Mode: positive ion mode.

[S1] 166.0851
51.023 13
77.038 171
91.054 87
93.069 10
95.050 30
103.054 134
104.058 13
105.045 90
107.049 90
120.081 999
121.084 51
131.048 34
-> Phenylalanine, NC(Cc1ccccc1)C(=O)O; C9H11NO2, [M+H]+. No standard was run. Elutes at 2.8 min.
Possible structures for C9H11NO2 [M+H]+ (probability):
  Phenylalanine, NC(Cc1ccccc1)C(=O)O: 93%
  other: 7%
Peaks:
  77.038 C6H5+ phenyl
  91.054 C7H7+ benzyl/tropylium
  103.054 C8H7+
  107.049 C7H7O+
  120.081 C8H10N+ phenylalanine immonium

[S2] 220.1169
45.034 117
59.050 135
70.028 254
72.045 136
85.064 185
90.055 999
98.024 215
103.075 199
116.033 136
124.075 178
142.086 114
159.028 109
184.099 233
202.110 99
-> Tentative: pantothenic acid (C9H17NO5, [M+H]+), CC(C)(CO)C(O)C(=O)NCCC(=O)O, or a close isomer. Elutes at 3.3 min.
Peaks:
  59.050 C3H7O+
  70.028 C3H4NO+
  72.045 C3H6NO+
  85.064 C5H9O+
  90.055 C3H8NO2+
  98.024 C4H4NO2+
  103.075 C5H11O2+
  116.033 C4H6NO3+
  124.075 C7H10NO+
  142.086 C7H12NO2+

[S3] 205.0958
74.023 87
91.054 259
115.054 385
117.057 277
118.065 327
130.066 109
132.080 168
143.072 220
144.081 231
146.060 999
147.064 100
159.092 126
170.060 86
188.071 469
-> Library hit: Tryptophan; C11H12N2O2; [M+H]+; NC(Cc1c[nH]c2ccccc12)C(=O)O. Elutes at 3.7 min.
Peaks:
  91.054 C7H7+
  115.054 C9H7+
  117.057 C8H7N+•
  118.065 C8H8N+
  132.080 C9H10N+
  143.072 C10H9N+•
  144.081 C10H10N+
  146.060 C9H8NO+
  159.092 C10H11N2+ tryptophan immonium
  170.060 C11H8NO+
  188.071 C11H10NO2+

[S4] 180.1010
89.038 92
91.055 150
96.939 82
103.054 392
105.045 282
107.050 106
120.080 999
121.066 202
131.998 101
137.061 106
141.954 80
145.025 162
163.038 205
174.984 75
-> C10H14NO2+; most likely C10H13NO2 as [M+H]+. No structure assigned. Elutes at 4.0 min.
Possible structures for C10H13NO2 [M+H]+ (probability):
  Methyl l-phenylalaninate, COC(=O)C(N)Cc1ccccc1: 29%
  other: 71%
Peaks:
  89.038 C7H5+
  91.055 C7H7+
  103.054 C8H7+
  120.080 C8H10N+

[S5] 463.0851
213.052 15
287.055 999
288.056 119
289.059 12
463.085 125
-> The ion is C21H19O12+. Elutes at 4.5 min.
Possible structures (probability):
  O=C(O)C1OC(Oc2cc3c(O)cc(O)cc3[o+]c2-c2ccc(O)c(O)c2)C(O)C(O)C1O as [M]+: 10%
  O=C(O)C1OC(Oc2cc(O)c3cc(O)c(-c4ccc(O)c(O)c4)[o+]c3c2)C(O)C(O)C1O as [M]+: 5%
  Luteolin 7-glucuronide, O=C(O)C1OC(Oc2cc(O)c3c(=O)cc(-c4ccc(O)c(O)c4)oc3c2)C(O)C(O)C1O as [M+H]+: 4%
  other: 81%
Peaks:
  287.055 C15H11O6+
  463.085 C21H19O12+ (precursor)

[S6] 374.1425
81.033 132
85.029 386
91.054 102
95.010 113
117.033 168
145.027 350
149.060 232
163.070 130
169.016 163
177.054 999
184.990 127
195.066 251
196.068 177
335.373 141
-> The ion is C16H24NO9+. Elutes at 4.5 min.
Peaks:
  81.033 C5H5O+
  85.029 C4H5O2+
  91.054 C7H7+
  117.033 C8H5O+
  145.027 C9H5O2+
  149.060 C9H9O2+
  177.054 C10H9O3+
  195.066 C13H9NO+•

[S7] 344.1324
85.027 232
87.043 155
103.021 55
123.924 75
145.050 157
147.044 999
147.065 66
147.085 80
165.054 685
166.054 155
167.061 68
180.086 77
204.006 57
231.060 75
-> C15H22NO8+; most likely C15H18O8 as [M+NH4]+. No structure assigned. Elutes at 4.9 min.
Possible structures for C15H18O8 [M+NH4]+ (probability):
  O=C(O)C=Cc1ccc(OC2OC(CO)C(O)C(O)C2O)cc1: 30%
  Coumaroyl Hexoside, O=C(C=Cc1ccc(O)cc1)OC1OC(CO)C(O)C(O)C1O: 8%
  O=C(O)C=Cc1ccccc1OC1OC(CO)C(O)C(O)C1O: 5%
  other: 57%
Peaks:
  85.027 C4H5O2+
  87.043 C4H7O2+
  145.050 C6H9O4+
  147.044 C9H7O2+
  147.065 C6H11O4+
  165.054 C9H9O3+
  180.086 C6H14NO5+

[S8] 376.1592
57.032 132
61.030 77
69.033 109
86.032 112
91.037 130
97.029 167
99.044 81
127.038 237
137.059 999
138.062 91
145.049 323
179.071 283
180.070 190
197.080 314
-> C16H26NO9+; most likely C16H22O9 as [M+NH4]+. No structure assigned. Elutes at 4.9 min.
Peaks:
  57.032 C3H5O+
  69.033 C4H5O+
  97.029 C5H5O2+
  99.044 C5H7O2+
  127.038 C6H7O3+
  137.059 C8H9O2+
  145.049 C6H9O4+
  179.071 C10H11O3+
  197.080 C10H13O4+

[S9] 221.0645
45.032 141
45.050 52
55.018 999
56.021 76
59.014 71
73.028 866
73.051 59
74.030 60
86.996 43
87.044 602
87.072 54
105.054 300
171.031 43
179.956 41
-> C8H13O7+; most likely C8H12O7 as [M+H]+. No structure assigned. Elutes at 5.0 min.
Peaks:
  45.032 C2H5O+
  55.018 C3H3O+
  73.028 C3H5O2+
  87.044 C4H7O2+
  105.054 C4H9O3+

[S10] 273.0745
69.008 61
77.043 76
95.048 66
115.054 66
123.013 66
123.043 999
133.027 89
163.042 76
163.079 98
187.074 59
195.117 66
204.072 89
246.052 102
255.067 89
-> The ion is C15H13O5+. Elutes at 5.6 min.
Peaks:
  95.048 C6H7O+
  115.054 C9H7+
  123.043 C7H7O2+
  133.027 C8H5O2+
  246.052 C13H10O5+•

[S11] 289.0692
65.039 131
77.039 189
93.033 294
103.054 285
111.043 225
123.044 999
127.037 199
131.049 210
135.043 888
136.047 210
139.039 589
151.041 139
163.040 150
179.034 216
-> C15H13O6+; most likely C15H12O6 as [M+H]+. No structure assigned. Elutes at 6.1 min.
Possible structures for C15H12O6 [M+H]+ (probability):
  O=C1Cc2c(O)cc(O)cc2OC1c1ccc(O)c(O)c1: 13%
  2-(3,4-dihydroxyphenyl)-4H-chromene-4,5,7-triol, Oc1cc(O)c2c(c1)OC(c1ccc(O)c(O)c1)=CC2O: 6%
  4-(5,7-dihydroxy-2H-chromen-3-yl)benzene-1,2,3-triol, Oc1cc(O)c2c(c1)OCC(c1ccc(O)c(O)c1O)=C2: 3%
  other: 78%
Peaks:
  65.039 C5H5+
  77.039 C6H5+
  93.033 C6H5O+
  103.054 C8H7+
  111.043 C6H7O2+
  123.044 C7H7O2+
  131.049 C9H7O+
  135.043 C8H7O2+
  139.039 C7H7O3+
  163.040 C9H7O3+
  179.034 C9H7O4+

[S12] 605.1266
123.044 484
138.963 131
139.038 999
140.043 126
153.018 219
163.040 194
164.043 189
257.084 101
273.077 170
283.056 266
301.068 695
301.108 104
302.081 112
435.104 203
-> C31H25O13+; most likely C31H24O13 as [M+H]+. No structure assigned. Elutes at 6.1 min.
Peaks:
  123.044 C7H7O2+
  139.038 C7H7O3+
  153.018 C7H5O4+
  163.040 C9H7O3+
  273.077 C15H13O5+
  301.068 C16H13O6+
  301.108 C17H17O5+
  435.104 C24H19O8+

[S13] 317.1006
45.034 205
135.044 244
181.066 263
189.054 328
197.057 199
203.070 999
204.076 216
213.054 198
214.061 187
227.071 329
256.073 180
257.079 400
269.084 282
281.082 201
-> C17H17O6+; most likely C17H16O6 as [M+H]+. No structure assigned. Elutes at 6.3 min.
Peaks:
  45.034 C2H5O+
  135.044 C8H7O2+
  189.054 C11H9O3+
  203.070 C12H11O3+
  213.054 C13H9O3+
  214.061 C13H10O3+•
  227.071 C14H11O3+
  256.073 C15H12O4+•
  257.079 C15H13O4+
  281.082 C17H13O4+

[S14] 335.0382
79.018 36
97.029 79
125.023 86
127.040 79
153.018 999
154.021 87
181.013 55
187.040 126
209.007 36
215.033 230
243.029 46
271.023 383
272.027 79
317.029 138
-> C15H11O9+; most likely C15H10O9 as [M+H]+. No structure assigned. Elutes at 6.4 min.
Peaks:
  97.029 C5H5O2+
  125.023 C6H5O3+
  153.018 C7H5O4+
  181.013 C8H5O5+
  187.040 C11H7O3+
  215.033 C12H7O4+
  243.029 C13H7O5+
  317.029 C15H9O8+

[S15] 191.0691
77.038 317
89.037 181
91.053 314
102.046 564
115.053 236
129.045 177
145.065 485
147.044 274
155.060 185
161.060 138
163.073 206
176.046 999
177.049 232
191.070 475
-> The ion is C11H11O3+. Elutes at 6.5 min.
Peaks:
  77.038 C6H5+
  89.037 C7H5+
  91.053 C7H7+
  102.046 C8H6+•
  145.065 C10H9O+
  147.044 C9H7O2+
  161.060 C10H9O2+
  176.046 C10H8O3+•
  191.070 C11H11O3+ (precursor)

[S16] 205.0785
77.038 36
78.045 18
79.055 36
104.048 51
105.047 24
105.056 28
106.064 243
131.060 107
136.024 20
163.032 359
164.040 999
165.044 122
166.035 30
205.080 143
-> C11H13N2S+; most likely C11H12N2S as [M+H]+. No structure assigned. Elutes at 6.6 min.
Possible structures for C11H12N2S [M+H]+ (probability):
  6-methyl-2-prop-2-enylsulfanyl-1H-benzimidazole, C=CCSc1nc2ccc(C)cc2[nH]1: 38%
  4-methyl-2-prop-2-enylsulfanyl-1H-benzimidazole, C=CCSc1nc2c(C)cccc2[nH]1: 4%
  other: 58%
Peaks:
  106.064 C7H8N+
  131.060 C8H7N2+
  163.032 C8H7N2S+
  164.040 C8H8N2S+•
  205.080 C11H13N2S+ (precursor)

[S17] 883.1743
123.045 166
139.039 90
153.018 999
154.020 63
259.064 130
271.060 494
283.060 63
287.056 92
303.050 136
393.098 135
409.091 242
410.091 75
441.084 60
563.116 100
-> Unassigned. Elutes at 6.7 min.

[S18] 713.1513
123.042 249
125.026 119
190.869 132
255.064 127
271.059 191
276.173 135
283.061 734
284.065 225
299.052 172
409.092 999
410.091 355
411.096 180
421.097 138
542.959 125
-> Not annotated. Elutes at 6.7 min.

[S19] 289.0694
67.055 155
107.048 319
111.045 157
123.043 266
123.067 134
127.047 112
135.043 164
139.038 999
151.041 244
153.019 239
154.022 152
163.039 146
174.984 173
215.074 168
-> The ion is C15H13O6+. Elutes at 7.1 min.
Possible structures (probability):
  Epigallocatechin, Oc1cc(O)c2c(c1)OC(c1cc(O)c(O)c(O)c1)C(O)C2 as [M+H-H2O]+: 30%
  O=C1c2cc(O)cc(O)c2OCC1c1ccc(O)c(O)c1 as [M+H]+: 12%
  O=C1C=CC(C2Oc3cc(O)cc(O)c3CC2O)=CC1=O as [M+H]+: 12%
  other: 46%
Peaks:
  67.055 C5H7+
  111.045 C6H7O2+
  123.043 C7H7O2+
  135.043 C8H7O2+
  139.038 C7H7O3+
  153.019 C7H5O4+
  163.039 C9H7O3+

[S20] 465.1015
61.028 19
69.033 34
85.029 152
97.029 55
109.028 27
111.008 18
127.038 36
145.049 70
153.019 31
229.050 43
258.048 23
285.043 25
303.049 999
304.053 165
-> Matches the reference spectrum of Hyperoside. Formula C21H20O12, ion [M+H]+, structure O=c1c(OC2OC(CO)C(O)C(O)C2O)c(-c2ccc(O)c(O)c2)oc2cc(O)cc(O)c12. The spectrum does not separate it from Isoquercitroside (O=c1c(OC2OC(C(O)CO)C(O)C2O)c(-c2ccc(O)c(O)c2)oc2cc(O)cc(O)c12). Elutes at 7.1 min.
Peaks:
  85.029 C4H5O2+
  97.029 C5H5O2+
  127.038 C6H7O3+
  229.050 C13H9O4+
  303.049 C15H11O7+

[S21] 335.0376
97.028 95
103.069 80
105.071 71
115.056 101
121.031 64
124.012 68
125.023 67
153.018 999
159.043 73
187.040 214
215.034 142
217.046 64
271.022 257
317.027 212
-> C15H11O9+; most likely C15H10O9 as [M+H]+. No structure assigned. Elutes at 7.2 min.
Peaks:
  97.028 C5H5O2+
  125.023 C6H5O3+
  153.018 C7H5O4+
  159.043 C10H7O2+
  187.040 C11H7O3+
  215.034 C12H7O4+
  317.027 C15H9O8+

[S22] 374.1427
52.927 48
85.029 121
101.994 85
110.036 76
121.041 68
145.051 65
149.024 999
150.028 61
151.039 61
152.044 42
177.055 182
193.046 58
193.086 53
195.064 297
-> C16H24NO9+; most likely C16H20O9 as [M+NH4]+. No structure assigned. Elutes at 7.2 min.
Possible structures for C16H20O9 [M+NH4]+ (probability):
  CCOC(=O)c1ccccc1C(=O)OC1OC(CO)C(O)C(O)C1O (in silico): 17%
  other: 83%
Peaks:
  85.029 C4H5O2+
  149.024 C8H5O3+
  151.039 C8H7O3+
  177.055 C10H9O3+
  193.086 C11H13O3+
  195.064 C10H11O4+

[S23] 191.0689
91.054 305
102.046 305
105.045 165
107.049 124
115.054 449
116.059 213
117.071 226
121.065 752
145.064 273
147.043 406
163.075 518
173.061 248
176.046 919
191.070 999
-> The ion is C11H11O3+. Elutes at 7.3 min.
Peaks:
  91.054 C7H7+
  102.046 C8H6+•
  107.049 C7H7O+
  115.054 C9H7+
  117.071 C9H9+
  121.065 C8H9O+
  145.064 C10H9O+
  147.043 C9H7O2+
  163.075 C10H11O2+
  176.046 C10H8O3+•
  191.070 C11H11O3+ (precursor)

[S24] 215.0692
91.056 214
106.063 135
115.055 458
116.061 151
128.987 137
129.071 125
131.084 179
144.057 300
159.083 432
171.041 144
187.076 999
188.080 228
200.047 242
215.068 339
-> The ion is C13H11O3+. Elutes at 7.4 min.
Peaks:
  115.055 C9H7+
  116.061 C9H8+•
  129.071 C10H9+
  144.057 C10H8O+•
  187.076 C12H11O2+
  200.047 C12H8O3+•
  215.068 C13H11O3+ (precursor)

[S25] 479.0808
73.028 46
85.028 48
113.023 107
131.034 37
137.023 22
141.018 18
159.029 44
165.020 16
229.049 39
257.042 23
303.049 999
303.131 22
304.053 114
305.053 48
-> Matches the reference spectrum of Quercetin-3-O-glucuronide. Formula C21H18O13, ion [M+H]+, structure O=C(O)C1OC(Oc2c(-c3ccc(O)c(O)c3)oc3cc(O)cc(O)c3c2=O)C(O)C(O)C1O. Regioisomers cannot be ruled out by MS2. Elutes at 7.4 min.
Peaks:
  73.028 C3H5O2+
  85.028 C4H5O2+
  113.023 C5H5O3+
  131.034 C5H7O4+
  137.023 C7H5O3+
  141.018 C6H5O4+
  159.029 C6H7O5+
  229.049 C13H9O4+
  303.049 C15H11O7+

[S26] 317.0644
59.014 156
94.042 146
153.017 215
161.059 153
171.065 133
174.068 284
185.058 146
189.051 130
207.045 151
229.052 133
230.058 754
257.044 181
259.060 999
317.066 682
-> The ion is C16H13O7+. Elutes at 7.9 min.
Peaks:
  94.042 C6H6O+•
  161.059 C10H9O2+
  174.068 C11H10O2+•
  230.058 C13H10O4+•
  257.044 C14H9O5+
  259.060 C14H11O5+
  317.066 C16H13O7+ (precursor)

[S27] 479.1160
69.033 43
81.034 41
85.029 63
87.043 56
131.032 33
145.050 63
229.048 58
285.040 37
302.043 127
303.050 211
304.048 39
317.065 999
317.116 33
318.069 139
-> [M+H]+ of C22H22O12. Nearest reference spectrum Isorhamnetin-3-O-glucoside, COc1cc(-c2oc3cc(O)cc(O)c3c(=O)c2OC2OC(CO)C(O)C(O)C2O)ccc1O; the fit is partial, so an isomer is as likely. The isomer COc1c(-c2ccc(O)c(OC3OC(CO)C(O)C(O)C3O)c2)oc2cc(O)cc(O)c2c1=O fits about as well. Elutes at 7.9 min.
Peaks:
  69.033 C4H5O+
  81.034 C5H5O+
  85.029 C4H5O2+
  285.040 C15H9O6+
  302.043 C15H10O7+•
  303.050 C15H11O7+
  317.065 C16H13O7+

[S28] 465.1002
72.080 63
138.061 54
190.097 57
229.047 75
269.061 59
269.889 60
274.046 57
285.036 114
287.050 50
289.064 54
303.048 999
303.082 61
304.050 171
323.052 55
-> The ion is C21H21O12+. Class: Flavonoids. Elutes at 8.0 min.
Peaks:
  303.048 C15H11O7+

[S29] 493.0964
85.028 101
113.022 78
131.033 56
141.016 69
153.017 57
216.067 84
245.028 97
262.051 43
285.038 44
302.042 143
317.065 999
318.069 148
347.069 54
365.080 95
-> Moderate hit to 6-[5,7-dihydroxy-2-(4-hydroxy-3-methoxyphenyl)-4-oxochromen-3-yl]oxy-3,4,5-trihydroxyoxane-2-carboxylic acid, COc1cc(-c2oc3cc(O)cc(O)c3c(=O)c2OC2OC(C(=O)O)C(O)C(O)C2O)ccc1O; C22H20O13 as [M+H]+. The formula is firmer than the structure. Elutes at 8.1 min.
Peaks:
  85.028 C4H5O2+
  153.017 C7H5O4+
  285.038 C15H9O6+
  302.042 C15H10O7+•
  317.065 C16H13O7+

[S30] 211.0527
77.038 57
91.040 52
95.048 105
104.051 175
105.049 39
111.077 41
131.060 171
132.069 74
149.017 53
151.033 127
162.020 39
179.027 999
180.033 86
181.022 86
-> C9H11N2O2S+; most likely C9H10N2O2S as [M+H]+. No structure assigned. Elutes at 8.8 min.
Peaks:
  77.038 C6H5+
  131.060 C8H7N2+
  149.017 C7H5N2S+
  151.033 C7H7N2S+
  179.027 C8H7N2OS+

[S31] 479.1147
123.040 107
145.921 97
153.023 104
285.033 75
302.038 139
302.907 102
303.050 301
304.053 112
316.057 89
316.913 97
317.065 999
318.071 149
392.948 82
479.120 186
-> The ion is C22H23O12+. Elutes at 9.2 min.
Peaks:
  303.050 C15H11O7+
  317.065 C16H13O7+
  479.120 C22H23O12+ (precursor)

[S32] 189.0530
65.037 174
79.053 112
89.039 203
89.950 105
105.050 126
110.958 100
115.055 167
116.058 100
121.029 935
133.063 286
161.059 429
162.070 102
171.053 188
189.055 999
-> C11H9O3+; most likely C11H8O3 as [M+H]+. No structure assigned. Elutes at 13.6 min.
Possible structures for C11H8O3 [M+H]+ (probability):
  Plumbagin, CC1=CC(=O)c2c(O)cccc2C1=O: 26%
  6-hydroxy-2-methyl-1,4-naphthoquinone, CC1=CC(=O)c2cc(O)ccc2C1=O: 5%
  Isoplumbagin, CC1=CC(=O)c2cccc(O)c2C1=O: 5%
  other: 64%
Peaks:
  65.037 C5H5+
  89.039 C7H5+
  115.055 C9H7+
  121.029 C7H5O2+
  161.059 C10H9O2+
  189.055 C11H9O3+ (precursor)

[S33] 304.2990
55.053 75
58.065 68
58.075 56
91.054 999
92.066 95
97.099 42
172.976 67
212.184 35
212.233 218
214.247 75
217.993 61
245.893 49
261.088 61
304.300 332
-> The ion is C21H38N+. Elutes at 15.3 min.
Peaks:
  58.065 C3H8N+
  91.054 C7H7+
  304.300 C21H38N+ (precursor)

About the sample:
Sample origin: Nepenthes x ventrata
MS platform: Bruker Daltonics maXis series
Preparation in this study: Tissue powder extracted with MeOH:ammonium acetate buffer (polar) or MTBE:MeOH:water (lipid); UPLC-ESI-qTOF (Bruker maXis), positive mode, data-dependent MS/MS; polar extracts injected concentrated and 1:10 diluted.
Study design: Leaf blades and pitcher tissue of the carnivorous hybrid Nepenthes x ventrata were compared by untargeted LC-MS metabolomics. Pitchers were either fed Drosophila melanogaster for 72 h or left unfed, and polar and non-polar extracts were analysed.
Sample: time: 72 h; treatment: untreated (no prey); extract: polar (methanol buffer); method: concentrated injection, positive mode; material: pitcher tissue
Data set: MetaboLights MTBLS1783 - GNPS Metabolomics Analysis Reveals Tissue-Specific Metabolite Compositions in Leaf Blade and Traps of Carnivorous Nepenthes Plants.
Keywords: GNPS Metabolomics MetaboLights
MassIVE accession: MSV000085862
